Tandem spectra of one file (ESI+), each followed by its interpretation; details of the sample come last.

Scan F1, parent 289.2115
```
101.1073 <2>
129.1021 <100> "C6H13N2O+"
130.0862 <20> "C6H12NO2+"
130.1054 <3>
132.1018 <2>
147.1127 <27> "C6H15N2O2+"
155.0814 <5> "C7H11N2O2+"
171.1127 <3>
189.1231 <3>
208.1695 <6> "C13H22NO+ (CH7NO3 lost)"
226.1801 <3>
235.1803 <5> "C14H23N2O+ (3 H2O lost)"
253.1908 <17> "C14H25N2O2+ (2 H2O lost)"
254.1747 <2>
271.2014 <23> "C14H27N2O3+ (H2O lost)"
272.1855 <3>
289.2119 <88> "C14H29N2O4+ (precursor)"
```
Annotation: Ion C14H29N2O4+, likely [M+H]+ of C14H28N2O4; structure open. Likely class: Carboxylic acids and derivatives. RT 2.0 min.
Chance of each structure for C14H28N2O4 [M+H]+: 17% CCCCCC(O)CC(=O)NC(CCCCN)C(=O)O (in silico); 83% something else

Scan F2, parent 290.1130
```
101.0709 <5> "C4H9N2O+"
129.0658 <61> "C5H9N2O2+"
129.1022 <15>
130.0498 <13> "C5H8NO3+"
130.0692 <2>
130.0862 <3>
144.0443 <100> "C9H6NO+"
145.0477 <7>
147.0763 <40> "C5H11N2O3+"
147.1127 <4>
169.0858 <4>
253.1910 <2>
271.2014 <3>
```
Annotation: Ion C14H16N3O4+, likely [M+H]+ of C14H15N3O4; structure open. Likely class: Carboxylic acids and derivatives. RT 2.1 min.
Chance of each structure for C14H15N3O4 [M+H]+: 15% 5-amino-2-(1H-indole-3-carbonylamino)-5-oxopentanoic acid, NC(=O)CCC(NC(=O)c1c[nH]c2ccccc12)C(=O)O (in silico); 85% something else

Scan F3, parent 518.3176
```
100.0757 <11> "C5H10NO+"
119.1179 <4>
154.0860 <6> "C8H12NO2+"
182.0811 <8> "C9H12NO3+"
185.1284 <8> "C9H17N2O2+"
200.0916 <100> "C9H14NO4+"
201.0949 <6>
201.1232 <40> "C9H17N2O3+"
267.1337 <4>
283.1284 <4>
301.1392 <8> "C13H21N2O6+"
318.2017 <5> "C14H28N3O5+"
319.2339 <43> "C14H31N4O4+"
320.2367 <5>
334.1964 <6> "C14H28N3O6+"
385.2437 <7> "C18H33N4O5+"
400.2076 <11> "C18H30N3O7+"
518.3179 <68> "C23H44N5O8+ (precursor)"
```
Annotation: Ion C23H44N5O8+, likely [M+H]+ of C23H43N5O8; structure open. RT 2.1 min.
Chance of each structure for C23H43N5O8 [M+H]+: 9% NCCCCCN(O)C(=O)CCC(=O)NCCCCCN(O)C(=O)CCC(=O)NCCCCC(=O)O (in silico); 8% CC(C)C(NC(=O)CCC(=O)N(O)CCCCCNC(=O)CCC(=O)N(O)CCCCCN)C(=O)O (in silico); 83% something else

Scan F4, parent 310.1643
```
107.0491 <42> "C7H7O+"
121.0284 <64> "C7H5O2+"
121.0647 <32> "C8H9O+"
134.0963 <29> "C9H12N+"
152.0706 <56> "C8H10NO2+"
180.0654 <23> "C9H10NO3+"
180.1018 <25> "C10H14NO2+"
187.1117 <24> "C13H15O+"
197.0959 <44> "C14H13O+"
198.0759 <100> "C9H12NO4+"
215.1066 <39> "C14H15O2+ (C2H9NO3 lost)"
229.1223 <36> "C15H17O2+ (CH7NO3 lost)"
249.1120 <34> "C14H17O4+ (C2H7NO lost)"
257.1170 <41> "C16H17O3+ (2 H2O + NH3 lost)"
275.1274 <25> "C16H19O4+ (H2O + NH3 lost)"
280.1542 <76> "C15H22NO4+ (CH2O lost)"
292.1178 <42>
292.1539 <40> "C16H22NO4+ (H2O lost)"
```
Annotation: The ion is C16H24NO5+. RT 2.1 min.

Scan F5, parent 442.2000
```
120.0807 <100> "C8H10N+"
121.0840 <5>
130.0860 <4>
149.0266 <2>
158.0810 <2>
166.0531 <65> "C5H12NO3S+"
167.0566 <2>
213.1232 <6> "C10H17N2O3+"
249.1595 <7> "C14H21N2O2+"
259.1292 <2>
265.1216 <3>
277.1544 <9> "C15H21N2O3+"
323.1274 <2>
378.2017 <10> "C19H28N3O5+ (CH4OS lost)"
442.2002 <27> "C20H32N3O6S+ (precursor)"
```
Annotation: Ion C20H32N3O6S+, likely [M+H]+ of C20H31N3O6S; structure open. Likely class: Peptidomimetics. RT 2.1 min.
Chance of each structure for C20H31N3O6S [M+H]+: 12% CC(C)C(NC(=O)C(O)C(N)Cc1ccccc1)C(=O)NC(CCS(C)=O)C(=O)O (in silico); 88% something else

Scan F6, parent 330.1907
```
121.0647 <6> "C8H9O+"
136.0757 <6> "C8H10NO+"
138.0549 <4>
140.0705 <27> "C7H10NO2+"
141.0545 <7> "C7H9O3+"
154.0862 <5> "C8H12NO2+"
182.0811 <45> "C9H12NO3+"
183.0652 <10> "C9H11O4+"
185.1646 <7>
200.0916 <100> "C9H14NO4+"
201.0951 <6>
241.1221 <4>
249.1119 <4> "C14H17O4+ (C2H11NO2 lost)"
258.1489 <6> "C16H20NO2+ (H8O4 lost)"
259.1327 <9> "C16H19O3+ (H9NO3 lost)"
276.1231 <5>
276.1593 <6> "C16H22NO3+ (3 H2O lost)"
277.1434 <6> "C16H21O4+ (2 H2O + NH3 lost)"
```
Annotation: The ion is C16H28NO6+. RT 2.2 min.

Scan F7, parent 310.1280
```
153.0545 <2>
155.0701 <3>
195.0650 <7> "C10H11O4+"
218.0809 <2>
231.1014 <2>
233.0807 <6> "C13H13O4+ (C2H7NO2 lost)"
236.0915 <5> "C12H14NO4+ (C3H6O2 lost)"
246.1123 <2>
248.0913 <6> "C13H14NO4+ (C2H6O2 lost)"
251.0911 <2>
274.1071 <38> "C15H16NO4+ (2 H2O lost)"
275.0911 <14> "C15H15O5+ (H2O + NH3 lost)"
275.1101 <3>
292.1177 <79> "C15H18NO5+ (H2O lost)"
293.1016 <32> "C15H17O6+ (NH3 lost)"
293.1206 <7>
294.1048 <3>
310.1282 <100> "C15H20NO6+ (precursor)"
```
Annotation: Ion C15H20NO6+, likely [M+H]+ of C15H19NO6; structure open. RT 2.2 min.

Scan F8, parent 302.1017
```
107.0491 <34> "C7H7O+"
122.0600 <16> "C7H8NO+"
123.0440 <9> "C7H7O2+"
151.0389 <67> "C8H7O3+"
152.0425 <2>
152.0705 <100> "C8H10NO2+"
153.0737 <4>
256.0966 <3>
```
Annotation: Ion C16H16NO5+, likely [M+H]+ of C16H15NO5; structure open. Likely class: Carboxylic acids and derivatives. RT 2.3 min.
Chance of each structure for C16H15NO5 [M+H]+: 19% O=C(Cc1ccc(O)cc1)NC(C(=O)O)c1ccc(O)cc1 (in silico); 81% something else

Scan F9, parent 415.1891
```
121.0647 <5> "C8H9O+"
122.0269 <10> "C3H8NO2S+"
127.0575 <7> "C7H11S+"
132.0113 <56> "C4H6NO2S+"
138.0550 <3>
140.0706 <15> "C7H10NO2+"
182.0811 <25> "C9H12NO3+"
186.0580 <3>
200.0915 <19> "C9H14NO4+"
212.1281 <4>
250.1436 <15> "C14H20NO3+"
258.1485 <8> "C16H20NO2+"
276.1593 <22> "C16H22NO3+"
308.1311 <3>
351.1737 <6> "C18H27N2O3S+ (CH2O2 + H2O lost)"
379.1688 <4> "C19H27N2O4S+ (2 H2O lost)"
397.1790 <100> "C19H29N2O5S+ (H2O lost)"
398.1819 <12>
```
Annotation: Ion C19H31N2O6S+, likely [M+H]+ of C19H30N2O6S; structure open. Likely class: Carboxylic acids and derivatives. RT 2.4 min.

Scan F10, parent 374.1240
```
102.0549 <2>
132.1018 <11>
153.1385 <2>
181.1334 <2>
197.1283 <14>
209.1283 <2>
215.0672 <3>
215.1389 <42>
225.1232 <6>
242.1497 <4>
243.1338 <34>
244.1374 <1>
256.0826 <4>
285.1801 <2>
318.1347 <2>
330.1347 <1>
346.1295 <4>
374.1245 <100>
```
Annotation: Not annotated. RT 2.5 min.

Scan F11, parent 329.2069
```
121.0647 <19> "C8H9O+"
138.0549 <10> "C7H8NO2+"
140.0705 <48> "C7H10NO2+"
154.0862 <10> "C8H12NO2+"
156.1017 <4> "C8H14NO2+"
182.0811 <77> "C9H12NO3+"
194.1175 <6> "C11H16NO2+"
200.0915 <68> "C9H14NO4+"
212.1281 <11> "C11H18NO3+"
241.1219 <6>
248.1643 <16> "C15H22NO2+ (CH7NO3 lost)"
250.1436 <23> "C14H20NO3+ (C2H9NO2 lost)"
258.1487 <24> "C16H20NO2+ (H9NO3 lost)"
259.1327 <7>
264.1593 <9> "C15H22NO3+ (CH7NO2 lost)"
276.1593 <100> "C16H22NO3+ (2 H2O + NH3 lost)"
277.1627 <10>
294.1698 <8> "C16H24NO4+ (H2O + NH3 lost)"
```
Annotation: Ion C16H29N2O5+, likely [M+NH4]+ of C16H25NO5; structure open. RT 2.7 min.

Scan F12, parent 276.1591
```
121.0648 <29> "C8H9O+"
138.0549 <15> "C7H8NO2+"
140.0705 <100> "C7H10NO2+"
141.0545 <10> "C7H9O3+"
154.0862 <17> "C8H12NO2+"
164.0707 <7> "C9H10NO2+"
171.1169 <11> "C13H15+"
182.0811 <80> "C9H12NO3+ (C7H10 lost)"
199.1117 <10> "C14H15O+ (C2H7NO2 lost)"
200.0916 <42>
213.1274 <6> "C15H17O+ (CH5NO2 lost)"
217.1222 <13> "C14H17O2+ (C2H5NO lost)"
230.1538 <7> "C15H20NO+ (CH2O2 lost)"
231.1378 <7> "C15H19O2+ (CH3NO lost)"
248.1645 <23> "C15H22NO2+ (CO lost)"
258.1488 <31> "C16H20NO2+ (H2O lost)"
259.1326 <14> "C16H19O3+ (NH3 lost)"
276.1593 <79> "C16H22NO3+ (precursor)"
```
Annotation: The ion is C16H22NO3+. Possibly an in-source product of F11. RT 2.7 min.

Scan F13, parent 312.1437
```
113.0596 <14> "C6H9O2+"
121.0283 <14> "C7H5O2+"
152.0706 <12> "C8H10NO2+"
154.0862 <13> "C8H12NO2+"
165.0546 <25> "C9H9O3+"
180.0654 <12> "C9H10NO3+"
189.0909 <12> "C12H13O2+"
198.0760 <71> "C9H12NO4+"
217.0858 <50> "C13H13O3+ (C2H9NO3 lost)"
230.1175 <11> "C14H16NO2+ (CH6O4 lost)"
231.1015 <18> "C14H15O3+ (CH7NO3 lost)"
248.1279 <21> "C14H18NO3+ (CH2O2 + H2O lost)"
258.1123 <93> "C15H16NO3+ (3 H2O lost)"
259.0963 <100> "C15H15O4+ (2 H2O + NH3 lost)"
276.1229 <72> "C15H18NO4+ (2 H2O lost)"
277.1069 <20> "C15H17O5+ (H2O + NH3 lost)"
294.1333 <17> "C15H20NO5+ (H2O lost)"
295.1176 <15> "C15H19O6+ (NH3 lost)"
```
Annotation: The ion is C15H22NO6+. RT 2.7 min.

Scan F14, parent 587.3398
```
100.0392 <7> "C4H6NO2+"
152.0706 <5> "C8H10NO2+"
154.0862 <11> "C8H12NO2+"
165.1022 <7> "C9H13N2O+"
166.0862 <11> "C9H12NO2+"
169.0971 <8> "C8H13N2O2+"
183.1127 <14> "C9H15N2O2+"
187.1076 <93> "C8H15N2O3+"
201.1232 <100> "C9H17N2O3+"
202.1266 <5>
269.1130 <7> "C12H17N2O5+"
283.1285 <17> "C13H19N2O5+"
301.1394 <9>
387.2235 <77> "C17H31N4O6+"
388.2270 <11>
401.2393 <47> "C18H33N4O6+"
402.2419 <5>
587.3401 <57> "C26H47N6O9+ (precursor)"
```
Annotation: desmethylenylnocardamine, C26H46N6O9, [M+H]+, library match (level 2). SMILES O=C1CCC(=O)N(O)CCCCCNC(=O)CCC(=O)N(O)CCCCNC(=O)CCC(=O)N(O)CCCCCN1. RT 2.7 min.

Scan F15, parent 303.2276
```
129.1021 <100> "C6H13N2O+"
130.0862 <22> "C6H12NO2+"
130.1055 <3>
147.1127 <30> "C6H15N2O2+"
155.0815 <6>
171.1128 <3>
222.1852 <6>
240.1956 <3>
249.1960 <6>
267.2066 <18> "C15H27N2O2+ (2 H2O lost)"
285.2172 <23> "C15H29N2O3+ (H2O lost)"
286.2010 <3>
303.2277 <91> "C15H31N2O4+ (precursor)"
```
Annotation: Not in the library, but it fragments like 3-hydroxynonanoyl 2-aminopentanoic acid (CCCCCCC(O)CC(=O)NC(CCC)C(=O)O) offset by +29.0265 = +CH3N. 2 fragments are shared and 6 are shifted. So [M+H]+ of C15H30N2O4. The scaffold is a hypothesis. RT 2.7 min.

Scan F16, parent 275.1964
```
100.1120 <100> "C6H14N+"
101.1154 <3>
118.0862 <2>
130.0862 <12> "C6H12NO2+"
158.0811 <3>
176.0916 <5> "C7H14NO4+ (C6H13N lost)"
275.1964 <33> "C13H27N2O4+ (precursor)"
```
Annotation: Ion C13H27N2O4+, likely [M+H]+ of C13H26N2O4; structure open. Likely class: Peptidomimetics. RT 2.7 min.
Chance of each structure for C13H26N2O4 [M+H]+: 28% valinoctin A, CCCCCC(N)C(O)C(=O)NC(C(=O)O)C(C)C; 4% CC(C)CCC(N)C(O)C(=O)NC(C(=O)O)C(C)C; 68% something else

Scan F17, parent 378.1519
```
178.0476 <3>
179.0315 <2>
186.1059 <2>
196.0579 <87> "C7H11NNaO4+"
197.0613 <4>
252.1640 <2>
334.1622 <4> "C16H25NNaO5+ (CO2 lost)"
343.1158 <3>
360.1415 <17> "C17H23NNaO6+ (H2O lost)"
361.1255 <15> "C17H22NaO7+ (NH3 lost)"
378.1523 <100> "C17H25NNaO7+ (precursor)"
```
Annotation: Ion C17H25NNaO7+, likely [M+Na]+ of C17H25NO7; structure open. RT 2.8 min.

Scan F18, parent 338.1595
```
121.0647 <100> "C8H9O+"
149.0597 <38> "C9H9O2+"
154.0861 <58> "C8H12NO2+"
167.0702 <81> "C9H11O3+"
198.0760 <73> "C9H12NO4+"
243.1015 <49> "C15H15O3+ (C2H9NO3 lost)"
256.1329 <50> "C16H18NO2+ (CH6O4 lost)"
257.1171 <78> "C16H17O3+ (CH7NO3 lost)"
260.1280 <41> "C15H18NO3+ (C2H6O3 lost)"
261.1121 <43> "C15H17O4+ (C2H7NO2 lost)"
267.1015 <38> "C17H15O3+ (H9NO3 lost)"
275.1276 <48> "C16H19O4+ (CH5NO2 lost)"
284.1279 <56> "C17H18NO3+ (3 H2O lost)"
285.1121 <70> "C17H17O4+ (2 H2O + NH3 lost)"
297.1783 <47>
302.1388 <62> "C17H20NO4+ (2 H2O lost)"
303.1230 <57> "C17H19O5+ (H2O + NH3 lost)"
320.1968 <89>
```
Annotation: The ion is C17H24NO6+. RT 2.8 min.

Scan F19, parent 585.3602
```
100.0392 <5> "C4H6NO2+"
166.0860 <5> "C9H12NO2+"
168.1018 <15> "C9H14NO2+"
183.1127 <14> "C9H15N2O2+"
185.1283 <14> "C9H17N2O2+"
201.1232 <31> "C9H17N2O3+"
267.1338 <43> "C13H19N2O4+"
283.1287 <5>
285.1443 <15>
319.2339 <5> "C14H31N4O4+"
367.2338 <6>
385.2444 <100> "C18H33N4O5+"
386.2478 <11>
401.2391 <5> "C18H33N4O6+"
403.2550 <5> "C18H35N4O6+"
467.2494 <6> "C22H35N4O7+"
567.3498 <6>
585.3604 <85> "C27H49N6O8+ (precursor)"
```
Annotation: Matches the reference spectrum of dehydroxynocardamine. Formula C27H48N6O8, ion [M+H]+, structure O=C1CCC(=O)NCCCCCN(O)C(=O)CCC(=O)NCCCCCN(O)C(=O)CCC(=O)NCCCCCN1. Belongs to Phenylpropanoids and polyketides / Macrolactams. RT 2.8 min.

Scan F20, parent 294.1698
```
107.0491 <37> "C7H7O+"
120.0807 <27> "C8H10N+"
121.0284 <48> "C7H5O2+"
123.0803 <26> "C8H11O+"
138.0549 <21> "C7H8NO2+"
152.0706 <41> "C8H10NO2+"
171.1168 <31> "C13H15+"
180.0655 <29> "C9H10NO3+"
198.0759 <100> "C9H12NO4+ (C7H12 lost)"
199.1116 <70> "C14H15O+ (C2H9NO3 lost)"
213.1272 <22> "C15H17O+ (CH7NO3 lost)"
217.1222 <55> "C14H17O2+ (C2H7NO2 lost)"
241.1221 <34> "C16H17O2+ (2 H2O + NH3 lost)"
258.1488 <27> "C16H20NO2+ (2 H2O lost)"
259.1328 <48> "C16H19O3+ (H2O + NH3 lost)"
276.1594 <25> "C16H22NO3+ (H2O lost)"
277.1434 <24> "C16H21O4+ (NH3 lost)"
294.1697 <27> "C16H24NO4+ (precursor)"
```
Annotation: The ion is C16H24NO4+. RT 2.8 min.

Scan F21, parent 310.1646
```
121.0284 <20> "C7H5O2+"
121.0647 <44> "C8H9O+"
137.0960 <34> "C9H13O+"
156.0654 <19> "C7H10NO3+"
161.0961 <18> "C11H13O+"
187.1116 <37> "C13H15O+"
197.0960 <54> "C14H13O+"
198.0759 <20> "C9H12NO4+"
211.1116 <46> "C15H15O+ (CH9NO4 lost)"
213.0909 <20> "C14H13O2+ (C2H11NO3 lost)"
215.1066 <100> "C14H15O2+ (C2H9NO3 lost)"
229.1223 <41> "C15H17O2+ (CH7NO3 lost)"
233.1172 <18> "C14H17O3+ (C2H7NO2 lost)"
239.1065 <24> "C16H15O2+ (H9NO3 lost)"
247.1328 <22> "C15H19O3+ (CH5NO2 lost)"
257.1171 <83> "C16H17O3+ (2 H2O + NH3 lost)"
274.1437 <19> "C16H20NO3+ (2 H2O lost)"
275.1276 <35> "C16H19O4+ (H2O + NH3 lost)"
```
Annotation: The ion is C16H24NO5+. RT 2.8 min.

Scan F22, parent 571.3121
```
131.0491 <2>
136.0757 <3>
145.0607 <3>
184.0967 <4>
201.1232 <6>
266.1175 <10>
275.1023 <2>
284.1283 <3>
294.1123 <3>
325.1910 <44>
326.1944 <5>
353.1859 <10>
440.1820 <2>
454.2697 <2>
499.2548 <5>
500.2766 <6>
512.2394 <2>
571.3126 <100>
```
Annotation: Not annotated. RT 2.8 min.

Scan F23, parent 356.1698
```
121.0283 <22> "C7H5O2+"
121.0647 <42> "C8H9O+"
149.0597 <35> "C9H9O2+"
152.0706 <22> "C8H10NO2+"
154.0862 <32> "C8H12NO2+"
156.0654 <38> "C7H10NO3+"
181.0494 <21> "C9H9O4+"
198.0759 <100> "C9H12NO4+"
225.0909 <27> "C15H13O2+"
239.1065 <21> "C16H15O2+"
243.1014 <32> "C15H15O3+"
257.1171 <34> "C16H17O3+ (CH9NO4 lost)"
267.1013 <29> "C17H15O3+ (H11NO4 lost)"
284.1278 <56> "C17H18NO3+ (H8O4 lost)"
285.1119 <66> "C17H17O4+ (H9NO3 lost)"
302.1385 <56> "C17H20NO4+ (3 H2O lost)"
303.1227 <48> "C17H19O5+ (2 H2O + NH3 lost)"
320.1490 <25> "C17H22NO5+ (2 H2O lost)"
```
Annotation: The ion is C17H26NO7+. RT 2.8 min.

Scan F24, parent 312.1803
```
135.0803 <22> "C9H11O+"
153.0908 <23> "C9H13O2+"
156.0653 <23> "C7H10NO3+"
171.1168 <20> "C13H15+"
198.0760 <29> "C9H12NO4+"
199.1115 <51> "C14H15O+"
205.1221 <25> "C13H17O2+"
213.1271 <21> "C15H17O+ (CH9NO4 lost)"
217.1222 <58> "C14H17O2+ (C2H9NO3 lost)"
241.1222 <29> "C16H17O2+ (H9NO3 lost)"
247.1328 <25> "C15H19O3+ (CH7NO2 lost)"
258.1487 <23> "C16H20NO2+ (3 H2O lost)"
259.1328 <73> "C16H19O3+ (2 H2O + NH3 lost)"
268.1542 <26> "C14H22NO4+ (C2H4O lost)"
276.1592 <56> "C16H22NO3+ (2 H2O lost)"
277.1433 <100> "C16H21O4+ (H2O + NH3 lost)"
282.1700 <20> "C15H24NO4+ (CH2O lost)"
294.1699 <31> "C16H24NO4+ (H2O lost)"
```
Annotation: The ion is C16H26NO5+. RT 2.9 min.

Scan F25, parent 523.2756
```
136.0757 <4> "C8H10NO+"
182.0811 <8> "C9H12NO3+"
183.1127 <2>
201.1232 <81> "C9H17N2O3+"
202.1267 <5>
229.1182 <100> "C10H17N2O4+"
230.1220 <8>
295.1651 <24> "C15H23N2O4+"
296.1972 <2>
297.1810 <2>
342.2035 <4>
```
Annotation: Ion C25H39N4O8+, likely [M+H]+ of C25H38N4O8; structure open. Likely class: Polypeptides. RT 2.9 min.
Chance of each structure for C25H38N4O8 [M+H]+: 8% CC(C)CC(NC(=O)C(N)CC(=O)O)C(=O)NC(CC(C)C)C(=O)NC(Cc1ccc(O)cc1)C(=O)O (in silico); 6% CCC(C)C(NC(=O)C(N)CC(=O)O)C(=O)NC(CC(C)C)C(=O)NC(Cc1ccc(O)cc1)C(=O)O (in silico); 3% CCC(C)C(NC(=O)C(N)CC(=O)O)C(=O)NC(C(=O)NC(Cc1ccc(O)cc1)C(=O)O)C(C)CC (in silico); 3% CCC(C)C(NC(=O)C(CC(C)C)NC(=O)C(N)CC(=O)O)C(=O)NC(Cc1ccc(O)cc1)C(=O)O (in silico); 80% something else

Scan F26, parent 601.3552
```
100.0392 <6> "C4H6NO2+"
102.0912 <4> "C5H12NO+"
138.0912 <3> "C8H12NO+"
154.0861 <6> "C8H12NO2+"
165.1021 <8> "C9H13N2O+"
166.0862 <14> "C9H12NO2+"
183.1126 <15> "C9H15N2O2+"
201.1231 <100> "C9H17N2O3+"
202.1267 <5>
219.1338 <4> "C9H19N2O4+"
283.1285 <15> "C13H19N2O5+"
301.1391 <7>
319.2337 <3> "C14H31N4O4+"
383.2285 <3>
401.2391 <89> "C18H33N4O6+"
402.2424 <10>
483.2446 <2> "C22H35N4O8+"
601.3552 <36> "C27H49N6O9+ (precursor)"
```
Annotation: [M+H]+ of deferrioxamine E (C27H48N6O9); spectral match. O=C1CCC(=O)N(O)CCCCCNC(=O)CCC(=O)N(O)CCCCCNC(=O)CCC(=O)N(O)CCCCCN1. (Macrolactams). RT 2.9 min.

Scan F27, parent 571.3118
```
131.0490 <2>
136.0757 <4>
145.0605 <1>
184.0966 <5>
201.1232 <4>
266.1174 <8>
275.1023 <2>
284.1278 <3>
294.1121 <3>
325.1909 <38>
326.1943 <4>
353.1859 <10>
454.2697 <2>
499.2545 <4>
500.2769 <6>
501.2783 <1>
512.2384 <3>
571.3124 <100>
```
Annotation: Unknown. RT 2.9 min.

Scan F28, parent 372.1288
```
161.0597 <9> "C10H9O2+"
179.0702 <100> "C10H11O3+"
180.0735 <7>
191.0701 <16> "C11H11O3+"
207.0651 <37> "C11H11O4+"
208.0685 <3>
221.0808 <7> "C12H13O4+"
245.0807 <4> "C14H13O4+"
263.0912 <2>
273.0756 <9> "C15H13O5+ (CH9NO4 lost)"
291.0861 <13> "C15H15O6+ (CH7NO3 lost)"
319.0811 <8> "C16H15O7+ (2 H2O + NH3 lost)"
337.0915 <4>
```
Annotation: Ion C16H22NO9+, likely [M+NH4]+ of C16H18O9; structure open. RT 3.0 min.

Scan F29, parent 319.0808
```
161.0598 <19> "C10H9O2+"
179.0702 <49> "C10H11O3+"
191.0701 <44> "C11H11O3+"
193.0858 <54>
199.0753 <11> "C13H11O2+"
203.0703 <14> "C12H11O3+"
207.0651 <16> "C11H11O4+"
217.0860 <13> "C13H13O3+"
221.0808 <39> "C12H13O4+ (C4H2O3 lost)"
227.0703 <15> "C14H11O3+ (C2H4O4 lost)"
243.0650 <26> "C14H11O4+ (C2H4O3 lost)"
245.0807 <47> "C14H13O4+ (C2H2O3 lost)"
255.0649 <16> "C15H11O4+ (CH2O2 + H2O lost)"
260.0676 <9>
273.0756 <100> "C15H13O5+ (CH2O2 lost)"
291.0862 <17> "C15H15O6+ (CO lost)"
301.0706 <16> "C16H13O6+ (H2O lost)"
319.0811 <32> "C16H15O7+ (precursor)"
```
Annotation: The ion is C16H15O7+. RT 3.0 min.

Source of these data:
Organism or sample type: Streptomyces sp.
Mass spectrometer: Q Exactive
Study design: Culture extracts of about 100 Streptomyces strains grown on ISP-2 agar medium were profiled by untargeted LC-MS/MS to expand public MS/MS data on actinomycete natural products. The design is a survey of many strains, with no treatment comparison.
This injection: method: C18 reversed phase, positive mode DDA, Q Exactive; time: 14 days; medium: ISP-2 agar; material: culture extract; extract: methanol
Data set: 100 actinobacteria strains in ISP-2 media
